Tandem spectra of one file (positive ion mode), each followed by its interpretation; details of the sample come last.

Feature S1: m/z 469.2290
above 30% of base peak: m/z 103.0391 [C4H7O3+]
10-30%: m/z 87.0442 [C4H7O2+],89.0599 [C4H9O2+],147.0653 [C6H11O4+]
below 10%: m/z 59.0496 [C3H7O+],73.0286 [C3H5O2+],99.0442,103.0752,104.0424,131.0705 [C6H11O3+],133.0860,191.0918 [C8H15O5+],447.3501
The ion is C20H37O12+. Estimated probability 0.94. RT = 2.8 min

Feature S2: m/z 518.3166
above 30% of base peak: m/z 89.0598 [C4H9O2+],103.0391 [C4H7O3+],133.0860
10-30%: m/z 87.0442 [C4H7O2+],131.0704 [C6H11O3+],147.0653 [C6H11O4+],177.1124
below 10%: m/z 163.0967,175.0966 [C8H15O4+],191.0914 [C8H15O5+],207.1227,235.1175 [C10H19O6+],473.2598 [C20H41O12+ (loss of C2H7N)],518.3170 [C22H48NO12+ precursor]
Likely formula C22H44O12 ([M+NH4]+, ion C22H48NO12+). Estimated probability 0.94. RT = 2.8 min.
Candidates for C22H44O12 [M+NH4]+, with the chance of each: CCOC(=O)COCCOCCOCCOCCOCCOCCOCCOCCOCCO (in silico) 20% | COC(=O)CCOCCOCCOCCOCCOCCOCCOCCOCCOCCO 3% | none of these 77%

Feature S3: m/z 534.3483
above 30% of base peak: m/z 87.0442 [C4H7O2+],89.0598 [C4H9O2+],103.0391 [C4H7O3+],133.0861
10-30%: m/z 113.0598 [C6H9O2+],131.0704 [C6H11O3+],175.0966 [C8H15O4+],177.1125
below 10%: m/z 59.0497 [C3H7O+],73.0288,103.0754 [C5H11O2+],147.0657 [C6H11O4+],219.1226 [C10H19O5+],447.3484
Likely formula C23H48O12 ([M+NH4]+, ion C23H52NO12+). Estimated probability 0.93. RT = 2.8 min.
Candidates for C23H48O12 [M+NH4]+, with the chance of each: COCCOCCOCCOCCOCCOCCOCCOCCOCCOCCOCCO 43% | CC(O)COCCOCCOCCOCCOCCOCCOCCOCCOCCOCCO 4% | none of these 53%

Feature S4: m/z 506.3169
above 30% of base peak: m/z 87.0442 [C4H7O2+],89.0598 [C4H9O2+],133.0861
10-30%: m/z 103.0390 [C4H7O3+],113.0598 [C6H9O2+],131.0704 [C6H11O3+],175.0967 [C8H15O4+],177.1123
below 10%: m/z 59.0497 [C3H7O+],103.0754 [C5H11O2+],104.0425,121.0859,163.0967 [C7H15O4+],239.1491
Likely formula C21H44O12 ([M+NH4]+, ion C21H48NO12+). Class: Organooxygen compounds. Estimated probability 0.96. RT = 2.8 min

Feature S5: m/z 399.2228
above 30% of base peak: m/z 73.0288 [C3H5O2+],89.0598 [C4H9O2+],133.0861
below 10%: m/z 87.0442 [C4H7O2+],90.0630,117.0547,177.1124,205.1073
Likely formula C17H34O10 ([M+H]+, ion C17H35O10+). Estimated probability 0.93. RT = 2.8 min.
Candidates for C17H34O10 [M+H]+, with the chance of each: O=COCCOCCOCCOCCOCCOCCOCCOCCO (in silico) 17% | O=C(O)CCOCCOCCOCCOCCOCCOCCOCCO 15% | none of these 68%

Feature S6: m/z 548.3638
above 30% of base peak: m/z 89.0598 [C4H9O2+],133.0860
10-30%: m/z 177.1123
below 10%: m/z 87.0442 [C4H7O2+],90.0631,131.0704,134.0893,178.1158,221.1388,503.3071
Likely formula C24H50O12 ([M+NH4]+, ion C24H54NO12+). Estimated probability 0.94. RT = 2.8 min.
Candidates for C24H50O12 [M+NH4]+, with the chance of each: CCOCCOCCOCCOCCOCCOCCOCCOCCOCCOCCOCCO (in silico) 13% | none of these 87%

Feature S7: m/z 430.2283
above 30% of base peak: m/z 73.0288 [C3H5O2+],89.0598 [C4H9O2+],103.0391 [C4H7O3+],133.0861
10-30%: m/z 87.0442 [C4H7O2+]
below 10%: m/z 59.0497 [C3H7O+],103.0754 [C5H11O2+],117.0549,131.0341 [C5H7O4+],131.0705 [C6H11O3+],147.0654 [C6H11O4+],175.0965 [C8H15O4+],177.1124,385.2083 [C16H33O10+ (loss of CH3NO)]
Likely formula C17H32O11 ([M+NH4]+, ion C17H36NO11+). Estimated probability 0.73. RT = 2.9 min.
Candidates for C17H32O11 [M+NH4]+, with the chance of each: O=COCCOCCOCCOCCOCCOCCOCCOCC(=O)O (in silico) 9% | COC(=O)COCCOCCOCCOCCOCCOCCOCC(=O)O 4% | none of these 87%

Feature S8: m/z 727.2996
above 30% of base peak: m/z 79.0545 [C6H7+],81.0338 [C5H5O+],81.0701 [C6H9+],83.0494 [C5H7O+],89.0599 [C4H9O2+],91.0545 [C7H7+],93.0700 [C7H9+],95.0492 [C6H7O+],105.0701 [C8H9+],131.0857 [C10H11+],133.0860,143.0341 [C6H7O4+],145.0497 [C6H9O4+],225.0066
The ion is best explained as C26H51N2O21+. RT = 2.9 min

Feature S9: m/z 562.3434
above 30% of base peak: m/z 89.0598 [C4H9O2+],103.0391 [C4H7O3+],133.0861
10-30%: m/z 87.0442 [C4H7O2+],131.0704 [C6H11O3+],147.0653 [C6H11O4+],177.1123
below 10%: m/z 103.0754,175.0968 [C8H15O4+],191.0916 [C8H15O5+],207.1230,235.1179 [C10H19O6+],517.2857,562.3433 [C24H52NO13+ precursor]
Likely formula C24H48O13 ([M+NH4]+, ion C24H52NO13+). Estimated probability 0.99. RT = 2.9 min.
Candidates for C24H48O13 [M+NH4]+, with the chance of each: CCOC(=O)COCCOCCOCCOCCOCCOCCOCCOCCOCCOCCO (in silico) 19% | COC(=O)CCOCCOCCOCCOCCOCCOCCOCCOCCOCCOCCO 3% | none of these 78%

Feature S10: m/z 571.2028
above 30% of base peak: m/z 87.0442 [C4H7O2+],89.0599 [C4H9O2+],113.0598 [C6H9O2+]
10-30%: m/z 95.0492 [C6H7O+],133.0861
below 10%: m/z 69.0339 [C4H5O+],73.0286 [C3H5O2+],73.0652 [C4H9O+],79.0545 [C6H7+],81.0337 [C5H5O+],83.0495 [C5H7O+],93.0700 [C7H9+],131.0706 [C6H11O3+],571.2047 [C26H35O14+ precursor]
Level 4: C26H34O14 | [M+H]+. RT = 2.9 min

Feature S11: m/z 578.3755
above 30% of base peak: m/z 87.0442 [C4H7O2+],89.0599 [C4H9O2+],103.0391 [C4H7O3+],133.0861
10-30%: m/z 131.0705 [C6H11O3+],147.0654 [C6H11O4+],177.1124
below 10%: m/z 59.0497,103.0754,121.0859,134.0896,175.0966 [C8H15O4+],191.0916 [C8H15O5+],447.3486
Likely formula C25H52O13 ([M+NH4]+, ion C25H56NO13+). Estimated probability 0.99. RT = 2.9 min.
Candidates for C25H52O13 [M+NH4]+, with the chance of each: COCCOCCOCCOCCOCCOCCOCCOCCOCCOCCOCCOCCO 49% | CC(O)COCCOCCOCCOCCOCCOCCOCCOCCOCCOCCOCCO 3% | none of these 48%

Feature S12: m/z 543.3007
above 30% of base peak: m/z 87.0442 [C4H7O2+],89.0598 [C4H9O2+],103.0391 [C4H7O3+],133.0860
10-30%: m/z 131.0703 [C6H11O3+]
below 10%: m/z 59.0496 [C3H7O+],73.0286 [C3H5O2+],73.0650 [C4H9O+],103.0754 [C5H11O2+],107.0704,121.0860 [C5H13O3+],147.0654 [C6H11O4+],177.1123,447.3442
The ion is C24H47O13+. Estimated probability 0.97. RT = 3.0 min.
Candidates for C24H46O13 [M+H]+, with the chance of each: CC(C)(C)OC(=O)COCCOCCOCCOCCOCCOCCOCCOCCOCC(=O)O 14% | none of these 86%

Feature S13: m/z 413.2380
above 30% of base peak: m/z 87.0442 [C4H7O2+]
10-30%: m/z 89.0598 [C4H9O2+],115.0755 [C6H11O2+],133.0860
below 10%: m/z 73.0287 [C3H5O2+],88.0475,131.0705,177.1123
Likely formula C18H36O10 ([M+H]+, ion C18H37O10+). Estimated probability 0.97. RT = 3.0 min.
Candidates for C18H36O10 [M+H]+, with the chance of each: CC(=O)OCCOCCOCCOCCOCCOCCOCCOCCO (in silico) 15% | OCCOCCOCCOC=COCCOCCOCCOCCOCCO 8% | COC(=O)CCOCCOCCOCCOCCOCCOCCOCCO 7% | none of these 70%

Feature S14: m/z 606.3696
above 30% of base peak: m/z 87.0442 [C4H7O2+],89.0598 [C4H9O2+],103.0390 [C4H7O3+],133.0860
10-30%: m/z 131.0704 [C6H11O3+],147.0654 [C6H11O4+],177.1123
below 10%: m/z 103.0752 [C5H11O2+],121.0862,163.0964 [C7H15O4+],175.0966 [C8H15O4+],191.0916 [C8H15O5+],207.1228,235.1174
Likely formula C26H52O14 ([M+NH4]+, ion C26H56NO14+). Estimated probability 0.99. RT = 3.0 min.
Candidates for C26H52O14 [M+NH4]+, with the chance of each: CCOC(=O)COCCOCCOCCOCCOCCOCCOCCOCCOCCOCCOCCO (in silico) 11% | COC(=O)CCOCCOCCOCCOCCOCCOCCOCCOCCOCCOCCOCCO 6% | none of these 83%

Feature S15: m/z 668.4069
above 30% of base peak: m/z 81.0337 [C5H5O+],87.0442 [C4H7O2+],89.0599 [C4H9O2+],133.0860
10-30%: m/z 79.0545 [C6H7+],81.0701 [C6H9+],83.0493 [C5H7O+],91.0543 [C7H7+],93.0700 [C7H9+],95.0492 [C6H7O+],97.0650 [C6H9O+],105.0700 [C8H9+],113.0598 [C6H9O2+],131.0857 [C10H11+]
The ion is C28H62NO16+. This ion alone may not settle the call. Estimated probability 0.90. RT = 3.0 min

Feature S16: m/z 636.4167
above 30% of base peak: m/z 89.0599 [C4H9O2+],133.0861
10-30%: m/z 87.0442 [C4H7O2+],177.1124
below 10%: m/z 90.0631,103.0390,131.0705 [C6H11O3+],134.0892,175.0967,221.1383
Likely formula C28H58O14 ([M+NH4]+, ion C28H62NO14+). Estimated probability 0.94. RT = 3.0 min.
Candidates for C28H58O14 [M+NH4]+, with the chance of each: CCOCCOCCOCCOCCOCCOCCOCCOCCOCCOCCOCCOCCOCCO 19% | OCCOCCOCCOCCOCCOCCOCCCCOCCOCCOCCOCCOCCOCCO (in silico) 13% | none of these 68%

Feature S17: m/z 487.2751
above 30% of base peak: m/z 73.0287 [C3H5O2+],89.0598 [C4H9O2+],133.0860
below 10%: m/z 73.0651,87.0442 [C4H7O2+],117.0548 [C5H9O3+],131.0706 [C6H11O3+],177.1123,205.1072 [C9H17O5+]
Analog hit: undecaethylene glycol | OCCOCCOCCOCCOCCOCCOCCOCCOCCOCCOCCO | [M+H]+ | delta -16.0313 | -CH4. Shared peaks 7, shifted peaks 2. Likely C21H42O12, observed as [M+H]+. The scaffold is a hypothesis. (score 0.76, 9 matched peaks). RT = 3.1 min

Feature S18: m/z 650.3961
above 30% of base peak: m/z 87.0442 [C4H7O2+],89.0598 [C4H9O2+],103.0391 [C4H7O3+],133.0861
10-30%: m/z 81.0337 [C5H5O+],83.0493 [C5H7O+],131.0704 [C6H11O3+],147.0654 [C6H11O4+],177.1125
below 10%: m/z 79.0544 [C6H7+],95.0493 [C6H7O+],131.0853 [C10H11+],175.0972 [C8H15O4+],191.0917 [C8H15O5+]
Likely formula C28H56O15 ([M+NH4]+, ion C28H60NO15+). Estimated probability 0.97. RT = 3.1 min.
Candidates for C28H56O15 [M+NH4]+, with the chance of each: CCOC(=O)COCCOCCOCCOCCOCCOCCOCCOCCOCCOCCOCCOCCO (in silico) 6% | COC(=O)CCOCCOCCOCCOCCOCCOCCOCCOCCOCCOCCOCCOCCO 4% | none of these 90%

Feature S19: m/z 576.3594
above 30% of base peak: m/z 73.0288 [C3H5O2+],89.0599 [C4H9O2+],133.0861
10-30%: m/z 81.0338 [C5H5O+],83.0495 [C5H7O+],87.0443 [C4H7O2+],177.1124,205.1075 [C9H17O5+]
below 10%: m/z 79.0545 [C6H7+],81.0702 [C6H9+],91.0544 [C7H7+],95.0492 [C6H7O+],103.0391 [C4H7O3+],576.3595 [C25H54NO13+ precursor]
Likely formula C25H50O13 ([M+NH4]+, ion C25H54NO13+). Estimated probability 0.94. RT = 3.1 min.
Candidates for C25H50O13 [M+NH4]+, with the chance of each: CCOC(=O)CCOCCOCCOCCOCCOCCOCCOCCOCCOCCOCCO 34% | CCOCCOCCOCCOCCOCCOCCOCCOCCOCCOCCOCC(=O)OC 6% | none of these 60%

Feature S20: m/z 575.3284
above 30% of base peak: m/z 73.0288 [C3H5O2+],89.0599 [C4H9O2+],133.0861
10-30%: m/z 87.0443 [C4H7O2+],117.0548 [C5H9O3+]
below 10%: m/z 59.0497 [C3H7O+],73.0652,79.0546,81.0338 [C5H5O+],83.0494,103.0392 [C4H7O3+],131.0703,177.1124,447.3481
Likely formula C25H50O14 ([M+H]+, ion C25H51O14+). Class: Carboxylic acids and derivatives. Estimated probability 0.93. RT = 3.2 min.
Candidates for C25H50O14 [M+H]+, with the chance of each: O=COCCOCCOCCOCCOCCOCCOCCOCCOCCOCCOCCOCCO (in silico) 16% | O=C(O)CCOCCOCCOCCOCCOCCOCCOCCOCCOCCOCCOCCO 6% | COC(=O)COCCOCCOCCOCCOCCOCCOCCOCCOCCOCCOCCO 4% | none of these 74%

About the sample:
Mass spectrometer: Q Exactive
Run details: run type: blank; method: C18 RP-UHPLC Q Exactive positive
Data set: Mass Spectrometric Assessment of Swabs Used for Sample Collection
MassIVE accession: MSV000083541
